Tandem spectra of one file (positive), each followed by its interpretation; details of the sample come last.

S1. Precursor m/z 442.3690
add_peak(91.0549, 3) C7H7+
add_peak(93.0705, 13) C7H9+
add_peak(121.0651, 5) C8H9O+
add_peak(149.0603, 14) C9H9O2+
add_peak(176.0713, 78) C10H10NO2+
add_peak(177.0751, 7)
add_peak(442.3691, 100) C29H48NO2+ precursor
Call: Formula C29H47NO2 ([M+H]+), rings plus double bonds: 7. No structure assigned. Retention 1543 s.

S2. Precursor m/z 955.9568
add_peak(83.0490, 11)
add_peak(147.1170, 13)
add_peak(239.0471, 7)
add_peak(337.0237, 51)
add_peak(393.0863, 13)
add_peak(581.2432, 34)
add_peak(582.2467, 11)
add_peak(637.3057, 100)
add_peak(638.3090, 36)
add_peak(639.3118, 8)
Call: Not annotated. Retention 1127 s.

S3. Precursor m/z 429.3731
add_peak(90.9775, 11)
add_peak(107.0856, 10) C8H11+
add_peak(137.0970, 9) C9H13O+
add_peak(149.0965, 13) C10H13O+
add_peak(158.9651, 12)
add_peak(163.1126, 19) C11H15O+
add_peak(165.0916, 100) C10H13O2+
add_peak(205.1223, 11) C13H17O2+
add_peak(226.9520, 14)
add_peak(429.3731, 31) C29H49O2+ precursor
Call: Tentative composition C29H49O2+. Retention 1407 s.

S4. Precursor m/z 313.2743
add_peak(69.0701, 36) C5H9+
add_peak(81.0698, 41) C6H9+
add_peak(83.0856, 47) C6H11+
add_peak(85.1014, 43) C6H13+
add_peak(95.0858, 38) C7H11+
add_peak(97.1016, 48) C7H13+
add_peak(111.1172, 27) C8H15+
add_peak(113.0964, 100) C7H13O+
add_peak(135.1171, 27) C10H15+
add_peak(245.2270, 30) C18H29+ loss of CH8O3
Call: Ion formula C19H37O3+; adduct and structure open. Likely class: Fatty Acyls. Retention 1138 s.

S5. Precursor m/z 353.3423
add_peak(69.0699, 100) C5H9+
add_peak(70.0736, 5)
add_peak(285.2784, 7) C18H37O2+ loss of C5H8
Call: Ion formula C23H45O2+; adduct and structure open. Retention 1319 s.

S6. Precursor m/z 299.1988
add_peak(74.0965, 71)
add_peak(81.0698, 89) C6H9+
add_peak(91.0547, 94) C7H7+
add_peak(105.0700, 76) C8H9+
add_peak(109.1014, 52) C8H13+
add_peak(117.0702, 100) C9H9+
add_peak(119.0857, 59) C9H11+
add_peak(133.1009, 46) C10H13+
add_peak(145.1020, 63) C11H13+
add_peak(173.1328, 59) C13H17+
Call: Ion formula C18H28NaO2+; adduct and structure open. This ion alone may not settle the call. Retention 1033 s.

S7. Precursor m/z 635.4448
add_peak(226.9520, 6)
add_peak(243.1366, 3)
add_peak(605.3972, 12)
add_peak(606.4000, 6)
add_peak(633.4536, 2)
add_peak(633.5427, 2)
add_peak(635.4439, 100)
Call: Unassigned. Retention 1449 s.

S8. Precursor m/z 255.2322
add_peak(69.0700, 83) C5H9+
add_peak(81.0699, 70) C6H9+
add_peak(83.0857, 100) C6H11+
add_peak(95.0856, 63) C7H11+
add_peak(97.0651, 52) C6H9O+
add_peak(97.1013, 73) C7H13+
add_peak(121.1013, 60) C9H13+
add_peak(135.1170, 68) C10H15+
add_peak(149.1325, 67)
add_peak(219.2110, 50) C16H27+ loss of 2 H2O
Call: Ion formula C16H31O2+; adduct and structure open. Likely class: Fatty Acyls. Retention 1099 s.

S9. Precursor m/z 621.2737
add_peak(83.0491, 17) C5H7O+
add_peak(91.0545, 10) C7H7+
add_peak(131.0859, 16) C10H11+
add_peak(147.1175, 9) C11H15+
add_peak(337.0241, 6)
add_peak(509.1495, 25)
add_peak(565.2122, 100) C18H34N6NaO13+ loss of C4H8
add_peak(566.2153, 32)
add_peak(567.2180, 7)
add_peak(621.2742, 27) C22H42N6NaO13+ precursor
Call: Formula only (level 4): C22H42N6O13, [M+Na]+. Retention 1000 s.

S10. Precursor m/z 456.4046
add_peak(74.0597, 5) C3H8NO+
add_peak(100.0758, 9) C5H10NO+
add_peak(124.1123, 7) C8H14N+
add_peak(142.1228, 100) C8H16NO+
add_peak(143.1262, 9)
add_peak(174.1492, 53) C9H20NO2+
add_peak(283.2636, 30) C18H35O2+
add_peak(284.2667, 7)
add_peak(356.3182, 9) C21H42NO3+
add_peak(456.4052, 25) C27H54NO4+ precursor
Call: Tentative composition C27H54NO4+. Retention 1313 s.

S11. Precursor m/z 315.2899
add_peak(69.0699, 43) C5H9+
add_peak(81.0701, 40) C6H9+
add_peak(83.0857, 42) C6H11+
add_peak(95.0858, 43) C7H11+
add_peak(97.1014, 43) C7H13+
add_peak(121.1015, 40) C9H13+
add_peak(135.1175, 45) C10H15+
add_peak(149.1329, 38) C11H17+
add_peak(247.2428, 100) C18H31+ loss of CH8O3
add_peak(265.2536, 54) C18H33O+ loss of CH6O2
Call: Likely formula C19H38O3 ([M+H]+, ion C19H39O3+). Likely class: Fatty Acyls. Retention 1121 s.

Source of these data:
Organism: Pseudo-nitzschia multistriata
Acquired on: Bruker Daltonics maXis series
This injection: material: cell pellet endo-metabolites; medium: artificial sea water
Study: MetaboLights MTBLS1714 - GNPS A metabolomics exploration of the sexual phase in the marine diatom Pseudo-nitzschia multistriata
